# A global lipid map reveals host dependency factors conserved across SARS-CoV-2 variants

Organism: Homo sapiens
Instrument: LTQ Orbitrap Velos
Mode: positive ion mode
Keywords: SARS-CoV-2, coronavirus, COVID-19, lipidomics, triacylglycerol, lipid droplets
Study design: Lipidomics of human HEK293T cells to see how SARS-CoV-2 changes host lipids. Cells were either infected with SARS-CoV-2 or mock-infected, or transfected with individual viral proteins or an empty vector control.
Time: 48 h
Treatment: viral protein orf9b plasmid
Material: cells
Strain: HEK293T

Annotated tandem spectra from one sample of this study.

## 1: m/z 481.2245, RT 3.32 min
TALL [25-100%]: [106.0654 [C7H8N+], 164.0710 [C9H10NO2+], 199.1235 [C13H15N2+]]
MEDIUM [5-25%]: [388.1663 [C23H22N3O3+ (loss of C6H7N)], 481.2237 [C29H29N4O3+ (precursor)]]
SHORT [0-5%]: [132.0446]
What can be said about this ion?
Ion C29H29N4O3+, likely [M+H]+ of C29H28N4O3; structure open. Estimated probability 0.98.
Ranked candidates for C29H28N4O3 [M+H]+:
COC(=O)Nc1ccc(Cc2ccc(NC(=O)Nc3ccc(Cc4ccc(N)cc4)cc3)cc2)cc1 (in silico), p=18%
none of these, p=82%

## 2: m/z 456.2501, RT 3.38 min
TALL [25-100%]: [107.0704 [C4H11O3+], 225.1027 [C14H13N2O+], 238.1078 [C12H16NO4+], 269.1296 [C16H17N2O2+ (loss of C9H17NO3)], 350.1871 [C21H24N3O2+ (loss of C4H10O3)]]
MEDIUM [5-25%]: [100.1123 [C6H14N+], 106.0655 [C7H8N+], 132.0447 [C8H6NO+], 251.0812 [C15H11N2O2+], 268.1092 [C15H14N3O2+ (loss of C10H20O3)], 368.1971 [C21H26N3O3+ (loss of C4H8O2)], 394.2126 [C23H28N3O3+ (loss of C2H6O2)], 456.2523 [C25H34N3O5+ (precursor)]]
SHORT [0-5%]: [210.2047, 295.1090, 313.1178, 331.1655 [C18H23N2O4+ (loss of C7H11NO)], 358.3469]
What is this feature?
Ion C25H34N3O5+, likely [M+H]+ of C25H33N3O5; structure open. Estimated probability 0.98.
Ranked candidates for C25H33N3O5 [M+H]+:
O=C(Nc1ccc(Cc2ccc(NC(=O)OCCOCCO)cc2)cc1)NC1CCCCC1 (in silico), p=13%
none of these, p=87%

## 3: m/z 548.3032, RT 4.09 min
TALL [25-100%]: [106.0653 [C7H8N+], 423.2188 [C27H27N4O+ (loss of C7H11NO)]]
MEDIUM [5-25%]: [100.1122 [C6H14N+], 199.1235 [C13H15N2+], 330.1609 [C21H20N3O+], 350.1866 [C21H24N3O2+ (loss of C13H14N2)], 449.1982 [C28H25N4O2+ (loss of C6H13N)], 455.2444 [C28H31N4O2+ (loss of C6H7N)]]
SHORT [0-5%]: [98.0966 [C6H12N+], 324.2072, 373.1653]
What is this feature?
Ion C34H38N5O2+, likely [M+H]+ of C34H37N5O2; structure open. Likely class: Benzene and substituted derivatives. Estimated probability 0.97.
Ranked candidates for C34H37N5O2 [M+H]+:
Nc1ccc(Cc2ccc(NC(=O)Nc3ccc(Cc4ccc(NC(=O)NC5CCCCC5)cc4)cc3)cc2)cc1 (in silico), p=14%
none of these, p=86%

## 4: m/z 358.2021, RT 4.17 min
TALL [25-100%]: [191.1070 [C12H15O2+ (loss of C9H13NO2)]]
MEDIUM [5-25%]: [161.0964 [C11H13O+ (loss of C10H15NO3)]]
SHORT [0-5%]: [135.0808, 281.1541]
Best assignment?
The ion is C21H28NO4+. Estimated probability 1.00.

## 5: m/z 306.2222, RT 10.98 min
TALL [25-100%]: [306.2227 [C22H28N+ (precursor)]]
MEDIUM [5-25%]: [250.1599 [C18H20N+ (loss of C4H8)], 264.1759 [C19H22N+ (loss of C3H6)]]
SHORT [0-5%]: [97.1012 [C7H13+], 138.1671, 159.0335, 182.1523, 187.2399, 191.7827, 208.1128 [C15H14N+ (loss of C7H14)], 210.1284 [C15H16N+ (loss of C7H12)], 222.1285 [C16H16N+ (loss of C6H12)], 224.1441 [C16H18N+ (loss of C6H10)], 236.1439 [C17H18N+ (loss of C5H10)], 236.2390, 263.1707, 277.1839 [C20H23N+•], 278.1909 [C20H24N+ (loss of C2H4)]]
What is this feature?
The ion is C22H28N+. Estimated probability 0.98.

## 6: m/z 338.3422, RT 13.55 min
TALL [25-100%]: [338.3422 [C22H44NO+ (precursor)]]
MEDIUM [5-25%]: [256.2641 [C16H34NO+ (loss of C6H10)], 303.3057 [C22H39+ (loss of H2O + NH3)], 321.3161 [C22H41O+ (loss of NH3)]]
SHORT [0-5%]: [95.0860 [C7H11+], 97.1013 [C7H13+], 100.0758 [C5H10NO+], 109.1015 [C8H13+], 111.1171 [C8H15+], 114.0915 [C6H12NO+], 121.1018 [C9H13+], 125.1323 [C9H17+], 128.1068 [C7H14NO+], 135.1171 [C10H15+], 142.1231 [C8H16NO+ (loss of C14H28)], 149.1325 [C11H17+ (loss of C11H27NO)], 153.1281 [C10H17O+ (loss of C12H27N)], 163.1483 [C12H19+ (loss of C10H25NO)]]
What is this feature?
The ion is C22H44NO+. Estimated probability 1.00.

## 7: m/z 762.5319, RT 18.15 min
TALL [25-100%]: [184.0738 [C5H15NO4P+], 621.4887 [C34H70O7P+ (loss of C6H7NO3)]]
MEDIUM [5-25%]: [237.2219 [C16H29O+], 577.5200 [C37H69O4+ (loss of C3H8NO6P)]]
SHORT [0-5%]: [311.2589, 355.0712]
Which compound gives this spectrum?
Ion C40H77NO10P+, likely [M+H]+ of C40H76NO10P; structure open. Likely class: Glycerophospholipids. Estimated probability 0.95.

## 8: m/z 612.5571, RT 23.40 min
TALL [25-100%]: [313.2752 [C19H37O3+], 339.3009, 577.5429, 595.5790]
MEDIUM [5-25%]: [594.9451]
SHORT [0-5%]: [367.3870]
What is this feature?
The ion is C37H74NO5+. Estimated probability 0.99.

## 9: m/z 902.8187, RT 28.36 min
TALL [25-100%]: [577.5575 [C38H73O3+], 601.5967, 603.5612 [C39H73NO3+•], 885.8056]
MEDIUM [5-25%]: [575.5469, 605.6185, 629.6026, 631.5956, 867.8452]
SHORT [0-5%]: [579.6189]
Annotation?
The ion is C57H108NO6+. Estimated probability 1.00.

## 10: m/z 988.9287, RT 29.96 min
TALL [25-100%]: [577.5515, 605.5892 [C40H77O3+], 687.7234, 689.7071, 715.7505, 971.8994 [C63H119O6+ (loss of NH3)]]
MEDIUM [5-25%]: [603.5944, 661.7200, 717.6794 [C47H89O4+]]
SHORT [0-5%]: [549.5433, 631.7126, 633.7803, 659.6511, 690.4208, 743.7792, 953.8549, 970.1028]
Identity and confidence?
The ion is C63H122NO6+. Estimated probability 0.92.
